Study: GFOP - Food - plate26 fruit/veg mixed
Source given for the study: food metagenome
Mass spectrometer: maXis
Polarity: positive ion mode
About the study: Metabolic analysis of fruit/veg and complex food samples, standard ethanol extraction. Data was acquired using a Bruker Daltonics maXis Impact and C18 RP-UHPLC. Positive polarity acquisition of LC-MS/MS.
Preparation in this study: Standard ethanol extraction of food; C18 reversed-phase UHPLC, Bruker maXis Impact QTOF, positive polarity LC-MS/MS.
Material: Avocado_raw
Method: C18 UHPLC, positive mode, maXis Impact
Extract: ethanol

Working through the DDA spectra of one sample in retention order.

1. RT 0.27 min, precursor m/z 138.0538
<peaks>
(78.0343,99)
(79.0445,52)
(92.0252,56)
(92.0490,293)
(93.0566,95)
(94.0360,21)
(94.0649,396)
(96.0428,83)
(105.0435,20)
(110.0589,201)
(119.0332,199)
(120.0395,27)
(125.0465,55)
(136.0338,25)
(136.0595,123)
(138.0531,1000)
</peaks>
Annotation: Level 3: C7H7NO2 | [M+H]+ | Trigonelline or isomer | C[n+]1cccc(C(=O)[O-])c1.
Annotated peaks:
78.0343: C5H4N+ (loss of C2H4O2)
92.0490: C6H6N+ (loss of CH2O2)
93.0566: C6H7N+•
94.0649: C6H8N+ (loss of CO2)
96.0428: C5H6NO+ (loss of C2H2O)
110.0589: C6H8NO+ (loss of CO)
138.0531: precursor

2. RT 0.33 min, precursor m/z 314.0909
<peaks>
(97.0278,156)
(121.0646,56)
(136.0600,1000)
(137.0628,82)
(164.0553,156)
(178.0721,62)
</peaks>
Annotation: [M+H]+ of 5'-Deoxy-5'-(methylsulfinyl)adenosine (C11H15N5O4S); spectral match. CS(=O)CC1OC(n2cnc3c(N)ncnc32)C(O)C1O.
Annotated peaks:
97.0278: C5H5O2+
164.0553: C6H6N5O+ (loss of C5H10O3S)
178.0721: C7H8N5O+ (loss of C4H8O3S)

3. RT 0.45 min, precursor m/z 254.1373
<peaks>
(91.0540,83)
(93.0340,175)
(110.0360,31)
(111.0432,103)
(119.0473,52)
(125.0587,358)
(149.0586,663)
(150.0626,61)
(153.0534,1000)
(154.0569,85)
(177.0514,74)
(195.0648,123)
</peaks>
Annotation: Composition C13H20NO4+; not identified further.
Annotated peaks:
91.0540: C7H7+ (loss of C6H13NO4)
93.0340: C6H5O+ (loss of C7H15NO3)
111.0432: C6H7O2+ (loss of C7H13NO2)
119.0473: C8H7O+ (loss of C5H13NO3)
125.0587: C7H9O2+ (loss of C6H11NO2)
149.0586: C9H9O2+ (loss of C4H11NO2)
153.0534: C8H9O3+ (loss of C5H11NO)
195.0648: C10H11O4+ (loss of C3H9N)

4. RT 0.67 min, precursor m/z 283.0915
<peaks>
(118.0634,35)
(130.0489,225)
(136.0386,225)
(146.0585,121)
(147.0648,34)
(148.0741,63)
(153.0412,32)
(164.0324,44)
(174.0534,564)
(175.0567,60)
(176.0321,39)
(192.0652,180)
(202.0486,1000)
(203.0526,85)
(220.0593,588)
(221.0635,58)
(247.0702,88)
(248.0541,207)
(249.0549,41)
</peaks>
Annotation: Likely formula C12H14N2O6 ([M+H]+, ion C12H15N2O6+).
Annotated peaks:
130.0489: C5H8NO3+ (loss of C7H7NO3)
136.0386: C7H6NO2+ (loss of C5H9NO4)
146.0585: C9H8NO+ (loss of C3H7NO5)
148.0741: C9H10NO+ (loss of C3H5NO5)
164.0324: C8H6NO3+ (loss of C4H9NO3)
174.0534: C10H8NO2+ (loss of C2H7NO4)
192.0652: C10H10NO3+ (loss of C2H5NO3)
202.0486: C11H8NO3+ (loss of CH7NO3)
220.0593: C11H10NO4+ (loss of CH5NO2)
247.0702: C12H11N2O4+ (loss of 2 H2O)
248.0541: C12H10NO5+ (loss of H2O + NH3)
Possible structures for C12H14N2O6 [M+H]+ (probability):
0.20 NC(=O)CCC(Nc1c(O)cccc1C(=O)O)C(=O)O (in silico)
0.03 Nc1ccc(O)c(C(=O)O)c1C(=O)CCC(N)C(=O)O
0.77 other

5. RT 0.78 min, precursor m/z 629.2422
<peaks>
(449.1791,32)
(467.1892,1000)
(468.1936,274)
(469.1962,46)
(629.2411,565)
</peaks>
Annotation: Likely formula C27H42O15 ([M+Na]+, ion C27H42NaO15+).

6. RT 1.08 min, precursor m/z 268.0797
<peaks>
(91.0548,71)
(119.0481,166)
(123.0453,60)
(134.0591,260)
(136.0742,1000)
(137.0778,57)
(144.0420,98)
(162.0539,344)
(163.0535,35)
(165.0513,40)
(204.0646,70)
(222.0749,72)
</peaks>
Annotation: Likely formula C12H13NO6 ([M+H]+, ion C12H14NO6+).
Annotated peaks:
91.0548: C7H7+ (loss of C5H7NO6)
119.0481: C8H7O+ (loss of C4H7NO5)
134.0591: C8H8NO+ (loss of C4H6O5)
136.0742: C8H10NO+ (loss of C4H4O5)
162.0539: C9H8NO2+ (loss of C3H6O4)
204.0646: C11H10NO3+ (loss of CH2O2 + H2O)
222.0749: C11H12NO4+ (loss of CH2O2)
Possible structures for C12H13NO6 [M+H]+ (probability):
0.16 O=C(O)CC(=O)NC(Cc1ccc(O)cc1)C(=O)O (in silico)
0.84 other

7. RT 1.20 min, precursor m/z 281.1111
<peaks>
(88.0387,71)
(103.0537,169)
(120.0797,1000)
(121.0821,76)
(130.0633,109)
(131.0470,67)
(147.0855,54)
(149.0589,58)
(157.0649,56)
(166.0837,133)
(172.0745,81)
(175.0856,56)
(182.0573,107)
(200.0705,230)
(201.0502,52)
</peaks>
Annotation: [M+H]+ of C13H16N2O5. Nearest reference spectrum Asp-Phe, c1cccc(CC(NC(=O)C(N)CC(=O)O)C(=O)O)c1; the fit is partial, so an isomer is as likely.
Annotated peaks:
88.0387: C3H6NO2+ (loss of C10H11NO3)
103.0537: C8H7+ (loss of C5H10N2O5)
120.0797: C8H10N+ (loss of C5H7NO5)
130.0633: C9H8N+ (loss of C4H9NO5)
149.0589: C9H9O2+ (loss of C4H8N2O3)
157.0649: C11H9O+ (loss of C2H8N2O4)
172.0745: C11H10NO+ (loss of C2H7NO4)
175.0856: C10H11N2O+ (loss of C3H6O4)
182.0573: C9H10O4+•
200.0705: C12H10NO2+ (loss of CH7NO3)

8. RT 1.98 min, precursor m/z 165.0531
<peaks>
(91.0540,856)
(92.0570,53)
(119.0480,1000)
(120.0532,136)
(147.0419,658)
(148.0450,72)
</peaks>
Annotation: Composition C9H9O3+; not identified further. Likely class: Cinnamic acids and derivatives.
Annotated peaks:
91.0540: C7H7+ (loss of C2H2O3)
119.0480: C8H7O+ (loss of CH2O2)

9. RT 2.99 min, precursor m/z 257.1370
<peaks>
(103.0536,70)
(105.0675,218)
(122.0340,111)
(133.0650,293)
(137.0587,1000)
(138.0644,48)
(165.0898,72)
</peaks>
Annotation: Likely formula C13H20O5 ([M+H]+, ion C13H21O5+).
Annotated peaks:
103.0536: C8H7+ (loss of C5H14O5)
133.0650: C9H9O+ (loss of C4H12O4)
137.0587: C8H9O2+ (loss of C5H12O3)
165.0898: C10H13O2+ (loss of C3H8O3)
Possible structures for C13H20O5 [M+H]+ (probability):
0.50 2-[4-(3-Hydroxypropyl)-2-methoxyphenoxy]-1,3-propanediol, COc1cc(CCCO)ccc1OC(CO)CO
0.50 other

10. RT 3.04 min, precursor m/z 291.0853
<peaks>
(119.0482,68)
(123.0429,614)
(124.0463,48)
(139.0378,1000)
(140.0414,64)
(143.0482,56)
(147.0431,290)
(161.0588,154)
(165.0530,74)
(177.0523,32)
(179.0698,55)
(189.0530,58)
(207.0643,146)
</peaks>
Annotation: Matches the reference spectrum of epicatechin. Formula C15H14O6, ion [M+H]+, structure C1c2c(O)cc(O)cc2OC(c2ccc(O)c(O)c2)C1O. The spectrum does not separate it from 3`,4,4`,5,7-Pentahydroxyflavan (Oc1cc(O)c2c(c1)OC(c1ccc(O)c(O)c1)CC2O).
Annotated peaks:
119.0482: C8H7O+ (loss of C7H8O5)
123.0429: C7H7O2+ (loss of C8H8O4)
139.0378: C7H7O3+ (loss of C8H8O3)
143.0482: C10H7O+ (loss of C5H8O5)
147.0431: C9H7O2+ (loss of C6H8O4)
161.0588: C10H9O2+ (loss of C5H6O4)
165.0530: C9H9O3+ (loss of C6H6O3)
177.0523: C10H9O3+ (loss of C5H6O3)
179.0698: C10H11O3+ (loss of C5H4O3)
189.0530: C11H9O3+ (loss of C4H6O3)
207.0643: C11H11O4+ (loss of C4H4O2)

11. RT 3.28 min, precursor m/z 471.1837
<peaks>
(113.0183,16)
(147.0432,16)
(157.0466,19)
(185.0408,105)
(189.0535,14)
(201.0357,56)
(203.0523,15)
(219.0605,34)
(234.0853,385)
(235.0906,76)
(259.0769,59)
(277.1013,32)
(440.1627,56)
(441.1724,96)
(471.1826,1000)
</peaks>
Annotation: Likely formula C20H32O11 ([M+Na]+, ion C20H32NaO11+).
Annotated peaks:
147.0432: C9H7O2+
157.0466: C5H10NaO4+
185.0408: C6H10NaO5+
201.0357: C6H10NaO6+
219.0605: C10H12NaO4+
234.0853: C11H15NaO4+•
259.0769: C9H16NaO7+
277.1013: C13H18NaO5+ (loss of C7H14O6)
440.1627: C19H29NaO10+•
441.1724: C19H30NaO10+ (loss of CH2O)
471.1826: precursor
Possible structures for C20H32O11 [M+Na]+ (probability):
0.19 COc1cc(CCCO)cc(OC)c1OC(CO)COC1OC(CO)C(O)C(O)C1O (in silico)
0.13 COc1cc(OC(CO)COC2OC(CO)C(O)C(O)C2O)c(OC)cc1CCCO
0.68 other

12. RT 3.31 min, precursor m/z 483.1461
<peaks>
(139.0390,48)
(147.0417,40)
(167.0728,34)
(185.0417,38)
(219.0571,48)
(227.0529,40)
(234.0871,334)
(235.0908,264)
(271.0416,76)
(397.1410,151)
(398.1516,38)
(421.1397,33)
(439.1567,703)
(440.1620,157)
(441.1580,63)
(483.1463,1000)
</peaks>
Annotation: Likely formula C20H28O12 ([M+Na]+, ion C20H28NaO12+).
Annotated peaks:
139.0390: C7H7O3+
147.0417: C7H8NaO2+
185.0417: C6H10NaO5+
234.0871: C13H14O4+•
439.1567: C19H28NaO10+ (loss of CO2)
483.1463: precursor
Possible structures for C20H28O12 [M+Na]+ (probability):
0.15 COc1cc(CCCO)cc(OC)c1OC1OC(COC(=O)CC(=O)O)C(O)C(O)C1O (in silico)
0.85 other

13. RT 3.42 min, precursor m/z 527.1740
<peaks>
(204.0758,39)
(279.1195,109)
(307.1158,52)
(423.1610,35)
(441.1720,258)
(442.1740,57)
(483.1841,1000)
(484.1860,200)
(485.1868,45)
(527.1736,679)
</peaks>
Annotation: Likely formula C22H32O13 ([M+Na]+, ion C22H32NaO13+).
Annotated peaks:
307.1158: C16H19O6+
483.1841: C21H32NaO11+ (loss of CO2)
527.1736: precursor

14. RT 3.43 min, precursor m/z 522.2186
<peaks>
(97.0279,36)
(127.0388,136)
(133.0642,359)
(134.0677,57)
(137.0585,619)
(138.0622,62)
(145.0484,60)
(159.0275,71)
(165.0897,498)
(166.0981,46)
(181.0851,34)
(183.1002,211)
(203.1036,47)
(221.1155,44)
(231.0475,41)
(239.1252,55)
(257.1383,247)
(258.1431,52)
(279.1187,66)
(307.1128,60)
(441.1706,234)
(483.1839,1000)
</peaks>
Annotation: Unassigned.

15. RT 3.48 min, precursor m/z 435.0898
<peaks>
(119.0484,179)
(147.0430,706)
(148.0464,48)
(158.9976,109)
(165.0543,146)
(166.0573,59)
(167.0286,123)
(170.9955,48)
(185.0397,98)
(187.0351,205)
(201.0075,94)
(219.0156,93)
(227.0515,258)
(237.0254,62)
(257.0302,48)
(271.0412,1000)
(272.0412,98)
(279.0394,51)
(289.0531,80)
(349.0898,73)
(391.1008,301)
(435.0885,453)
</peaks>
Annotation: Likely formula C18H20O11 ([M+Na]+, ion C18H20NaO11+).
Annotated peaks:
119.0484: C8H7O+
147.0430: C9H7O2+
165.0543: C9H9O3+
185.0397: C6H10NaO5+
187.0351: C9H8NaO3+
227.0515: C8H12NaO6+
271.0412: C9H12NaO8+ (loss of C9H8O3)
435.0885: precursor

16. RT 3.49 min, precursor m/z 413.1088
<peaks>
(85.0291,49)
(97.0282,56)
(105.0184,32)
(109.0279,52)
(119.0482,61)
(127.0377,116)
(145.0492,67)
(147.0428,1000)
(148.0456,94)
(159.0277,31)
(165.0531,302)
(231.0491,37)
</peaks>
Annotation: Likely formula C18H20O11 ([M+H]+, ion C18H21O11+).
Annotated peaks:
85.0291: C4H5O2+
97.0282: C5H5O2+
109.0279: C6H5O2+
119.0482: C8H7O+
127.0377: C6H7O3+
145.0492: C6H9O4+
147.0428: C9H7O2+
165.0531: C9H9O3+
Possible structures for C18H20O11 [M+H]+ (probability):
0.12 O=C(O)CC(=O)OCC1OC(OC(=O)C=Cc2ccc(O)cc2)C(O)C(O)C1O (in silico)
0.05 O=C(O)C=Cc1ccc(OC2OC(COC(=O)CC(=O)O)C(O)C(O)C2O)cc1 (in silico)
0.83 other

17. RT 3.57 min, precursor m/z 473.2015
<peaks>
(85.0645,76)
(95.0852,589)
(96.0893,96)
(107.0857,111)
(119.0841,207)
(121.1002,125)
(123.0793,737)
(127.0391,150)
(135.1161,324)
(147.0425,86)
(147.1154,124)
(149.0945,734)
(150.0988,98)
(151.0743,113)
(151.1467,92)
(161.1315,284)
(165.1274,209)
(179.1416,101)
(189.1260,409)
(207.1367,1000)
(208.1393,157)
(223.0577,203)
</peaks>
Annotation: Composition C22H33O11+; not identified further.
Annotated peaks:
85.0645: C5H9O+
95.0852: C7H11+
107.0857: C8H11+
119.0841: C9H11+
121.1002: C9H13+
123.0793: C8H11O+
127.0391: C6H7O3+
135.1161: C10H15+
147.0425: C9H7O2+
147.1154: C11H15+
149.0945: C10H13O+
151.0743: C9H11O2+
151.1467: C11H19+
161.1315: C12H17+
165.1274: C11H17O+
179.1416: C12H19O+
189.1260: C13H17O+
207.1367: C13H19O2+
223.0577: C11H11O5+

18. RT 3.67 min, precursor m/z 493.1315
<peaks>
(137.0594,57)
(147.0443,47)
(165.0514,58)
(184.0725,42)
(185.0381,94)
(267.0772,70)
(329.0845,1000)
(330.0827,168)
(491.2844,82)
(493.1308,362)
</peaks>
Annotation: Likely formula C21H26O12 ([M+Na]+, ion C21H26NaO12+).
Annotated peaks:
137.0594: C8H9O2+
147.0443: C9H7O2+
165.0514: C7H10NaO3+
493.1308: precursor
Possible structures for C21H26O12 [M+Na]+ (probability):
0.07 CC(O)(CC(=O)O)CC(=O)OCC1OC(OC(=O)C=Cc2ccc(O)cc2)C(O)C(O)C1O (in silico)
0.04 CC(O)(CC(=O)O)CC(=O)OCC1OC(Oc2ccc(C=CC(=O)O)cc2)C(O)C(O)C1O (in silico)
0.89 other

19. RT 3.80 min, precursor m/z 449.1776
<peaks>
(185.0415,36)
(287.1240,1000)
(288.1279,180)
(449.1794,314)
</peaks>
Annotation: Likely formula C21H30O9 ([M+Na]+, ion C21H30NaO9+).
Annotated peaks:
287.1240: C15H20NaO4+ (loss of C6H10O5)
449.1794: precursor

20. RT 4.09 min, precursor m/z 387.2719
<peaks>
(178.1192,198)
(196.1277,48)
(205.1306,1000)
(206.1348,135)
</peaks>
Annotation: Composition C20H36N4NaO2+; not identified further.
Annotated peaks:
178.1192: C9H17NNaO+
205.1306: C10H18N2NaO+ (loss of C10H18N2O)

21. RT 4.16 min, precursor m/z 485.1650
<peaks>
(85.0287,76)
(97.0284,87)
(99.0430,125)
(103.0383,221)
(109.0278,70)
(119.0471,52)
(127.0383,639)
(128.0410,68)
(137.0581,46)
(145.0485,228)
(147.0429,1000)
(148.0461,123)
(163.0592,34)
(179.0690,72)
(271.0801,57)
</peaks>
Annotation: Likely formula C22H28O12 ([M+H]+, ion C22H29O12+).
Annotated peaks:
85.0287: C4H5O2+
97.0284: C5H5O2+
99.0430: C5H7O2+
103.0383: C4H7O3+
109.0278: C6H5O2+
127.0383: C6H7O3+
137.0581: C8H9O2+
145.0485: C6H9O4+
147.0429: C9H7O2+
179.0690: C10H11O3+
271.0801: C12H15O7+

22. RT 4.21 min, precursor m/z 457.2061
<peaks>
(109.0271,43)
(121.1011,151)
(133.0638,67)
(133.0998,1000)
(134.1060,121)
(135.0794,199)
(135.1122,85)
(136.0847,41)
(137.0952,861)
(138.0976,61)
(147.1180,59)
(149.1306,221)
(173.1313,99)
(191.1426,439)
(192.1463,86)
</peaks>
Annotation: Composition C22H33O10+; not identified further. Likely class: Fatty Acyls.
Annotated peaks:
109.0271: C6H5O2+
121.1011: C9H13+
133.0638: C9H9O+
133.0998: C10H13+
135.0794: C9H11O+
137.0952: C9H13O+
149.1306: C11H17+
173.1313: C13H17+
191.1426: C13H19O+

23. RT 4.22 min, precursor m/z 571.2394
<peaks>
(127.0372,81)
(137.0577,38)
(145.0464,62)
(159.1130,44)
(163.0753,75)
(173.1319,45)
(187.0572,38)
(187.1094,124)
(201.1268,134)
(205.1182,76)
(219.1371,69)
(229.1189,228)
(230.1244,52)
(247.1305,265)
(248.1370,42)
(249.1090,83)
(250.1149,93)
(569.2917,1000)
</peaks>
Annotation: Not annotated.

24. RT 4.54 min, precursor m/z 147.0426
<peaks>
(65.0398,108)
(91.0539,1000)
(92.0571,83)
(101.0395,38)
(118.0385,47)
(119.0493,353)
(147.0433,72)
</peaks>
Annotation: Composition C9H7O2+; not identified further. May be an in-source fragment.
Annotated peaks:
91.0539: C7H7+ (loss of C2O2)
119.0493: C8H7O+ (loss of CO)
147.0433: precursor

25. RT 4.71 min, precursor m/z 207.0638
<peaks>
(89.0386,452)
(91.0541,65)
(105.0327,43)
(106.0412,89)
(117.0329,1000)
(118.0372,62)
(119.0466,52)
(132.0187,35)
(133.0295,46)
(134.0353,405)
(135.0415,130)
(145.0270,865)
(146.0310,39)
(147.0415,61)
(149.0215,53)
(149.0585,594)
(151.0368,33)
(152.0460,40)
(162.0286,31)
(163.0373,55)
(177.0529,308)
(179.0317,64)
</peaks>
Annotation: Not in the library, but it fragments like IsoFerulic acid (COc1ccc(C=CC(=O)O)cc1O) offset by +12.0000 = +C. Ion C11H11O4+, neutral C11H10O4.
Annotated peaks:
89.0386: C7H5+ (loss of C4H6O4)
91.0541: C7H7+ (loss of C4H4O4)
105.0327: C7H5O+ (loss of C4H6O3)
117.0329: C8H5O+ (loss of C3H6O3)
134.0353: C8H6O2+•
145.0270: C9H5O2+ (loss of C2H6O2)
149.0585: C9H9O2+ (loss of C2H2O2)
163.0373: C9H7O3+ (loss of C2H4O)
177.0529: C10H9O3+ (loss of CH2O)
